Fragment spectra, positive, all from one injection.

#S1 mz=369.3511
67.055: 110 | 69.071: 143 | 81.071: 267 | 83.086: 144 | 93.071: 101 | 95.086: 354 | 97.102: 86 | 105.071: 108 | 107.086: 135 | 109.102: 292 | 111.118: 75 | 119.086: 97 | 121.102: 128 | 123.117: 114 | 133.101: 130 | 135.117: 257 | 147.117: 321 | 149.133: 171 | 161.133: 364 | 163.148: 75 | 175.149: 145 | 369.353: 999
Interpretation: Composition C27H45+; not identified further. (p = 1.00). RT = 12.4 min.
Peaks:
  67.055 = C5H7+
  69.071 = C5H9+
  81.071 = C6H9+
  83.086 = C6H11+
  93.071 = C7H9+
  95.086 = C7H11+
  97.102 = C7H13+
  105.071 = C8H9+
  107.086 = C8H11+
  109.102 = C8H13+
  111.118 = C8H15+
  119.086 = C9H11+
  121.102 = C9H13+
  123.117 = C9H15+
  133.101 = C10H13+
  135.117 = C10H15+
  147.117 = C11H15+
  149.133 = C11H17+
  161.133 = C12H17+
  163.148 = C12H19+
  175.149 = C13H19+
  369.353 = C27H45+ precursor

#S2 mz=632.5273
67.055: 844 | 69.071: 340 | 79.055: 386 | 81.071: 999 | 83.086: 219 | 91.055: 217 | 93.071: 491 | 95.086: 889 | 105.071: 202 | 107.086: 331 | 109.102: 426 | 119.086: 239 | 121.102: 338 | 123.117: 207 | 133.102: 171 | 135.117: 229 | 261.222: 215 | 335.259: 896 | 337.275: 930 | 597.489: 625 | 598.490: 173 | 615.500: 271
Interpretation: Fragments are those of a diacylglycerol. Mass fits DG 18:2_18:3, C39H66O5, as [M+NH4]+. RT = 12.7 min.
Peaks:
  67.055 = C5H7+
  69.071 = C5H9+
  79.055 = C6H7+
  81.071 = C6H9+
  83.086 = C6H11+
  91.055 = C7H7+
  93.071 = C7H9+
  95.086 = C7H11+
  105.071 = C8H9+
  107.086 = C8H11+
  109.102 = C8H13+
  119.086 = C9H11+
  121.102 = C9H13+
  123.117 = C9H15+
  133.102 = C10H13+
  135.117 = C10H15+
  261.222 = C18H29O+
  335.259 = C21H35O3+
  337.275 = C21H37O3+
  597.489 = C39H65O4+ loss of H2O + NH3
  615.500 = C39H67O5+ loss of NH3

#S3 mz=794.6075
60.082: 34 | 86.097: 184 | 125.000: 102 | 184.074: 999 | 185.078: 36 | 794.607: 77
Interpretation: [M+H]+ of PC O-38:5, C46H84NO7P (rule-based lipid annotation). Sum composition; the individual chains are not resolved. RT = 12.7 min.
Peaks:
  86.097 = C5H12N+
  125.000 = C2H6O4P+
  794.607 = C46H85NO7P+ precursor

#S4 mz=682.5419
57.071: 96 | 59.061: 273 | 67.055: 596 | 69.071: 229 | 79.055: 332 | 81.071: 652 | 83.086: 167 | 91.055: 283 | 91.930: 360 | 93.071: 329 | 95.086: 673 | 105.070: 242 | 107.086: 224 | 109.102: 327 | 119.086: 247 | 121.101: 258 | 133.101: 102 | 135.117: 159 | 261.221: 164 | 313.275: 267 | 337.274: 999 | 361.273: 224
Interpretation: [M+NH4]+ of DG 40:8, C43H68O5 (rule-based lipid annotation). Sum composition; the individual chains are not resolved. RT = 12.9 min.
Peaks:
  57.071 = C4H9+
  67.055 = C5H7+
  69.071 = C5H9+
  79.055 = C6H7+
  81.071 = C6H9+
  83.086 = C6H11+
  91.055 = C7H7+
  93.071 = C7H9+
  95.086 = C7H11+
  105.070 = C8H9+
  107.086 = C8H11+
  109.102 = C8H13+
  119.086 = C9H11+
  121.101 = C9H13+
  133.101 = C10H13+
  135.117 = C10H15+
  261.221 = C18H29O+
  313.275 = C19H37O3+
  337.274 = C21H37O3+

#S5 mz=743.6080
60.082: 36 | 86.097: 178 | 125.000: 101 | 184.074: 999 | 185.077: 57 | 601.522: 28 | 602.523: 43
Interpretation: SM 37:2;O2, C42H83N2O6P, [M+H]+; sphingomyelin by its class-specific fragments. RT = 12.7 min.
Peaks:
  86.097 = C5H12N+

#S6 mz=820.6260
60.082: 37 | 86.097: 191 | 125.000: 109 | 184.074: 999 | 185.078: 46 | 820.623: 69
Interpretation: Level 3: PC O-40:6 | C48H86NO7P | [M+H]+. RT = 12.8 min.
Peaks:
  86.097 = C5H12N+
  125.000 = C2H6O4P+
  820.623 = C48H87NO7P+ precursor

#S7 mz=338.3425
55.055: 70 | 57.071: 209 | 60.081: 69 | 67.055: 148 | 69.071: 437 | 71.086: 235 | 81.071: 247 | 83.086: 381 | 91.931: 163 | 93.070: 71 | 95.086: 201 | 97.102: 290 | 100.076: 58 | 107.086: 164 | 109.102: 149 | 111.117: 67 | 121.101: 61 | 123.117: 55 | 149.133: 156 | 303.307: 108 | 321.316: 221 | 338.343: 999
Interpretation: [M+H]+ of C22H43NO. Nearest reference: FA 22:1 amide; the fit is partial. Double-bond position and branching are not determined. (fatty acid amide). RT = 12.6 min.
Peaks:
  55.055 = C4H7+
  57.071 = C4H9+
  67.055 = C5H7+
  69.071 = C5H9+
  71.086 = C5H11+
  81.071 = C6H9+
  83.086 = C6H11+
  93.070 = C7H9+
  95.086 = C7H11+
  97.102 = C7H13+
  100.076 = C5H10NO+
  107.086 = C8H11+
  109.102 = C8H13+
  111.117 = C8H15+
  121.101 = C9H13+
  123.117 = C9H15+
  149.133 = C11H17+
  303.307 = C22H39+ loss of H2O + NH3
  321.316 = C22H41O+ loss of NH3
  338.343 = C22H44NO+ precursor

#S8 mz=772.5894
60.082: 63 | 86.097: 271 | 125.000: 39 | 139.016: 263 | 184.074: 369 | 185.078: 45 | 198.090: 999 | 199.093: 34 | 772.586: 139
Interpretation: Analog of PC 34:2; mass difference +14.0157, +CH2. (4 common, 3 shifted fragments) So [M+H]+ of C43H82NO8P. Reads as one more CH2 (methylated form or homolog). The link is tentative. RT = 12.4 min.
Peaks:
  86.097 = C5H12N+
  125.000 = C2H6O4P+
  139.016 = C3H8O4P+
  198.090 = C6H17NO4P+
  772.586 = C43H83NO8P+ precursor

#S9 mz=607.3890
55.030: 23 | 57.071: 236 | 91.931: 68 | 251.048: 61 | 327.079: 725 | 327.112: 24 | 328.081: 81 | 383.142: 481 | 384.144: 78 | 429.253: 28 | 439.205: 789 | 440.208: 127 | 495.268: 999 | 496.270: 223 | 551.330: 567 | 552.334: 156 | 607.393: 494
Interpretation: C38H56O4P+; most likely C38H55O4P as [M+H]+. No structure assigned. Likely class: Organic phosphoric acids and derivatives. (p = 0.95). RT = 12.4 min.
Candidates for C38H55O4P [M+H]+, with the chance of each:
  CC(C)(C)c1ccc(OP(=O)(Oc2ccc(C(C)(C)C)cc2C(C)(C)C)Oc2ccc(C(C)(C)C)cc2C(C)(C)C)cc1 (in silico) (0.15)
  (2-tert-butylphenyl) bis(2,4-ditert-butylphenyl) phosphate, CC(C)(C)c1ccc(OP(=O)(Oc2ccccc2C(C)(C)C)Oc2ccc(C(C)(C)C)cc2C(C)(C)C)c(C(C)(C)C)c1 (0.14)
  other (0.71)
Peaks:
  57.071 = C4H9+
  251.048 = C12H12O4P+
  327.079 = C18H16O4P+
  383.142 = C22H24O4P+
  439.205 = C26H32O4P+
  495.268 = C30H40O4P+
  551.330 = C34H48O4P+ loss of C4H8
  607.393 = C38H56O4P+ precursor

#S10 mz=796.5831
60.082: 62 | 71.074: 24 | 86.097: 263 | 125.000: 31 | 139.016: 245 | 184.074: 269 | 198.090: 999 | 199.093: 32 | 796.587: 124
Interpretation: C45H83NO8P+; most likely C45H82NO8P as [M+H]+. No structure assigned. (p = 0.98). RT = 12.3 min.
Candidates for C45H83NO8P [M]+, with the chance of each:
  CCCCCC=CCC=CCC=CCC=CCCCC(=O)OC(COC(=O)CCCCCCCCCCCCCCC)COP(=O)(OC)OCC[N+](C)(C)C (in silico) (0.06)
  CCCCCC=CCC=CCCCCCCCC(=O)OCC(COP(=O)(OC)OCC[N+](C)(C)C)OC(=O)CCCCCCCC=CCC=CCCCCC (in silico) (0.06)
  other (0.88)
Peaks:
  60.082 = C3H10N+
  86.097 = C5H12N+
  139.016 = C3H8O4P+
  198.090 = C6H17NO4P+
  796.587 = C45H83NO8P+ precursor

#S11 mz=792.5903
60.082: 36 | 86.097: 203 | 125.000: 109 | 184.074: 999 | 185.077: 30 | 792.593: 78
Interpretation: Level 3: PC O-38:6 | C46H82NO7P | [M+H]+. Sum composition; the individual chains are not resolved. RT = 12.6 min.
Peaks:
  86.097 = C5H12N+
  125.000 = C2H6O4P+
  792.593 = C46H83NO7P+ precursor

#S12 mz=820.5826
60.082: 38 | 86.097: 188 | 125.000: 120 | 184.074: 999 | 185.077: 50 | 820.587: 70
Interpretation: Composition C47H83NO8P+; not identified further. Likely class: Glycerophospholipids. (p = 0.99). RT = 12.5 min.
Peaks:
  86.097 = C5H12N+
  125.000 = C2H6O4P+
  820.587 = C47H83NO8P+ precursor

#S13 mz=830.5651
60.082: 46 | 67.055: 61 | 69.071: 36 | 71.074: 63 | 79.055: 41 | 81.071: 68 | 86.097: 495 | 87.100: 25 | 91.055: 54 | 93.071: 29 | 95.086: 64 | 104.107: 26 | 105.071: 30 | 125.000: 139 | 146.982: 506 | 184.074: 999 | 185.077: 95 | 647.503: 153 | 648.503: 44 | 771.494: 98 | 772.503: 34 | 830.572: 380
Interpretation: Composition C46H82NNaO8P+; not identified further. Likely class: Glycerophospholipids. (p = 0.92). RT = 12.4 min.
Peaks:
  60.082 = C3H10N+
  67.055 = C5H7+
  79.055 = C6H7+
  81.071 = C6H9+
  86.097 = C5H12N+
  91.055 = C7H7+
  95.086 = C7H11+
  146.982 = C2H5NaO4P+
  771.494 = C43H73NaO8P+ loss of C3H9N
  830.572 = C46H82NNaO8P+ precursor

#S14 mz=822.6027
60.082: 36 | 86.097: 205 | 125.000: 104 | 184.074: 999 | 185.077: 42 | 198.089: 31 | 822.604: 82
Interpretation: Composition C47H85NO8P+; not identified further. Likely class: Glycerophospholipids. (p = 0.99). RT = 12.7 min.
Peaks:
  86.097 = C5H12N+
  125.000 = C2H6O4P+
  822.604 = C47H85NO8P+ precursor

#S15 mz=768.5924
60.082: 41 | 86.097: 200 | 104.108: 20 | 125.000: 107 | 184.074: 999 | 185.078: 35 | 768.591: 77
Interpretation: Level 3: PC O-36:4 | C44H82NO7P | [M+H]+. RT = 12.7 min.
Peaks:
  60.082 = C3H10N+
  86.097 = C5H12N+
  125.000 = C2H6O4P+
  768.591 = C44H83NO7P+ precursor

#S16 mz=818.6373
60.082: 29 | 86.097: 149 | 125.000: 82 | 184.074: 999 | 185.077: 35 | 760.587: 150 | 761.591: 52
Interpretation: Composition C47H90NNaO6P+; not identified further. This ion alone may not settle the call. (p = 0.90). RT = 12.9 min.
Peaks:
  86.097 = C5H12N+

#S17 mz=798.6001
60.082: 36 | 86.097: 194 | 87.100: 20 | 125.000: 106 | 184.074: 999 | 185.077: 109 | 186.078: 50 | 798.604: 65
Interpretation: Composition C45H85NO8P+; not identified further. (p = 0.99). RT = 12.8 min.
Peaks:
  86.097 = C5H12N+
  125.000 = C2H6O4P+
  798.604 = C45H85NO8P+ precursor

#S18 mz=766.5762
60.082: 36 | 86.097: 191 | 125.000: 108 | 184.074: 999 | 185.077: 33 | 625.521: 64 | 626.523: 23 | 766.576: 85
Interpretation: Lipid: PC O-36:5 (C44H80NO7P, [M+H]+). Only the total of carbons and double bonds is known. RT = 12.6 min.
Peaks:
  86.097 = C5H12N+
  125.000 = C2H6O4P+
  766.576 = C44H81NO7P+ precursor

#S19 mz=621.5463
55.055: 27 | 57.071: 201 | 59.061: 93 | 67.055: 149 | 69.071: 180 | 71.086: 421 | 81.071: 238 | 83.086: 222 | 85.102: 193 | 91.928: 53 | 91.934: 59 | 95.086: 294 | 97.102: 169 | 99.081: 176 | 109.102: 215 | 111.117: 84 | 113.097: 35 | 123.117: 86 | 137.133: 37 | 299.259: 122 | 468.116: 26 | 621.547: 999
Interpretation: Composition C39H73O5+; not identified further. Likely class: Glycerolipids. (p = 0.98). RT = 12.9 min.
Peaks:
  55.055 = C4H7+
  57.071 = C4H9+
  67.055 = C5H7+
  69.071 = C5H9+
  71.086 = C5H11+
  81.071 = C6H9+
  83.086 = C6H11+
  85.102 = C6H13+
  95.086 = C7H11+
  97.102 = C7H13+
  99.081 = C6H11O+
  109.102 = C8H13+
  111.117 = C8H15+
  113.097 = C7H13O+
  123.117 = C9H15+
  137.133 = C10H17+
  299.259 = C18H35O3+
  621.547 = C39H73O5+ precursor

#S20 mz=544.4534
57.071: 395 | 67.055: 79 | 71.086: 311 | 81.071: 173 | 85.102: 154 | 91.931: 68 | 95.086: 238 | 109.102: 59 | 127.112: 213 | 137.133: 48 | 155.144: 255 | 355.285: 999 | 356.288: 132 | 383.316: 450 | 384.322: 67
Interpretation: C31H62NO6+; most likely C31H58O6 as [M+NH4]+. No structure assigned. Likely class: Glycerolipids. (p = 1.00). RT = 12.3 min.
Peaks:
  57.071 = C4H9+
  67.055 = C5H7+
  71.086 = C5H11+
  81.071 = C6H9+
  85.102 = C6H13+
  95.086 = C7H11+
  109.102 = C8H13+
  127.112 = C8H15O+
  137.133 = C10H17+
  155.144 = C10H19O+
  355.285 = C21H39O4+
  383.316 = C23H43O4+

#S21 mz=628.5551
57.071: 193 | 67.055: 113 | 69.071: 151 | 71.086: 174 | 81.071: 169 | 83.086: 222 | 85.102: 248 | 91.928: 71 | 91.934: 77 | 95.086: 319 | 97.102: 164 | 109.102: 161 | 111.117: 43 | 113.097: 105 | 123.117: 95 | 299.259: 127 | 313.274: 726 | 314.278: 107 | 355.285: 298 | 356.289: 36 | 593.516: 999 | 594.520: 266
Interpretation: Tentative composition C37H74NO6+. RT = 12.3 min.
Peaks:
  57.071 = C4H9+
  67.055 = C5H7+
  69.071 = C5H9+
  71.086 = C5H11+
  81.071 = C6H9+
  83.086 = C6H11+
  85.102 = C6H13+
  95.086 = C7H11+
  97.102 = C7H13+
  109.102 = C8H13+
  111.117 = C8H15+
  113.097 = C7H13O+
  123.117 = C9H15+
  299.259 = C18H35O3+
  313.274 = C19H37O3+
  355.285 = C21H39O4+
  593.516 = C37H69O5+ loss of H2O + NH3

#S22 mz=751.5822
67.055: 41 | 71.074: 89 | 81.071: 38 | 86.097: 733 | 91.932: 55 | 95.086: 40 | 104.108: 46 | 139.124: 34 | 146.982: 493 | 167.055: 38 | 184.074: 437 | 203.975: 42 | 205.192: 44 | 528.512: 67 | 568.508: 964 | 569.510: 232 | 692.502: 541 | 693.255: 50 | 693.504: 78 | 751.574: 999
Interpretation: C41H81N2NaO6P+; most likely C41H81N2O6P as [M+Na]+. No structure assigned. Likely class: Sphingolipids. (p = 0.98). RT = 12.3 min.
Peaks:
  67.055 = C5H7+
  86.097 = C5H12N+
  95.086 = C7H11+
  104.108 = C5H14NO+
  205.192 = C10H25N2O2+
  528.512 = C34H67NNaO+
  692.502 = C38H72NNaO6P+ loss of C3H9N
  751.574 = C41H81N2NaO6P+ precursor

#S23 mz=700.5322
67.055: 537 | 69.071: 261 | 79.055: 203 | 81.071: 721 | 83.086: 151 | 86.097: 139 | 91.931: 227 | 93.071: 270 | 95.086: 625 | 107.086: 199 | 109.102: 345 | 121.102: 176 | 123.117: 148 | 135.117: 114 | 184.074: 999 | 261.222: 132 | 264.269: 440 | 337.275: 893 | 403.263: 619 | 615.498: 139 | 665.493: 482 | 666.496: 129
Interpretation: Composition C39H75NO7P+; not identified further. Likely class: Glycerophospholipids. (p = 0.92). RT = 12.4 min.
Peaks:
  67.055 = C5H7+
  69.071 = C5H9+
  79.055 = C6H7+
  81.071 = C6H9+
  83.086 = C6H11+
  86.097 = C5H12N+
  93.071 = C7H9+
  95.086 = C7H11+
  107.086 = C8H11+
  109.102 = C8H13+
  121.102 = C9H13+
  123.117 = C9H15+
  135.117 = C10H15+
  261.222 = C18H29O+
  264.269 = C18H34N+
  337.275 = C21H37O3+
  403.263 = C21H40O5P+
  665.493 = C39H70O6P+ loss of H2O + NH3

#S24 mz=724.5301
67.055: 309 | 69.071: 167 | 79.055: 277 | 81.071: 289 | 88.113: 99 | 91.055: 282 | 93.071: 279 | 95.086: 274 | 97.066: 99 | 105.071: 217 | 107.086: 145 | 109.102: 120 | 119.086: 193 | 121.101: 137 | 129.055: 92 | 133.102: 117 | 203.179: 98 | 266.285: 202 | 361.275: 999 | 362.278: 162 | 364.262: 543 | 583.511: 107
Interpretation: [M+H]+ of PE O-36:5, C41H74NO7P. (p = 0.98). RT = 12.8 min.
Peaks:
  67.055 = C5H7+
  69.071 = C5H9+
  79.055 = C6H7+
  81.071 = C6H9+
  88.113 = C5H14N+
  91.055 = C7H7+
  93.071 = C7H9+
  95.086 = C7H11+
  97.066 = C6H9O+
  105.071 = C8H9+
  107.086 = C8H11+
  109.102 = C8H13+
  119.086 = C9H11+
  121.101 = C9H13+
  129.055 = C6H9O3+
  133.102 = C10H13+
  203.179 = C15H23+
  266.285 = C18H36N+
  361.275 = C23H37O3+
  364.262 = C18H39NO4P+
  583.511 = C39H67O3+

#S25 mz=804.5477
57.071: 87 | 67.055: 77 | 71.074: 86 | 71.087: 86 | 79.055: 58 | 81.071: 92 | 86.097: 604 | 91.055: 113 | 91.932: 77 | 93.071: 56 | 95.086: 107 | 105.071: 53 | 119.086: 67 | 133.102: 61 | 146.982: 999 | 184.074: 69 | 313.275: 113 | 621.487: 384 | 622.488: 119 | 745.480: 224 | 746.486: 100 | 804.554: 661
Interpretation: Composition C44H80NNaO8P+; not identified further. Likely class: Glycerophospholipids. (p = 1.00). RT = 12.3 min.
Peaks:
  57.071 = C4H9+
  67.055 = C5H7+
  71.087 = C5H11+
  79.055 = C6H7+
  81.071 = C6H9+
  86.097 = C5H12N+
  91.055 = C7H7+
  93.071 = C7H9+
  95.086 = C7H11+
  105.071 = C8H9+
  119.086 = C9H11+
  133.102 = C10H13+
  146.982 = C2H5NaO4P+
  313.275 = C19H37O3+
  745.480 = C41H71NaO8P+ loss of C3H9N
  804.554 = C44H80NNaO8P+ precursor

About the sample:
Organism or sample type: Homo sapiens
MS platform: Q-Exactive
Preparation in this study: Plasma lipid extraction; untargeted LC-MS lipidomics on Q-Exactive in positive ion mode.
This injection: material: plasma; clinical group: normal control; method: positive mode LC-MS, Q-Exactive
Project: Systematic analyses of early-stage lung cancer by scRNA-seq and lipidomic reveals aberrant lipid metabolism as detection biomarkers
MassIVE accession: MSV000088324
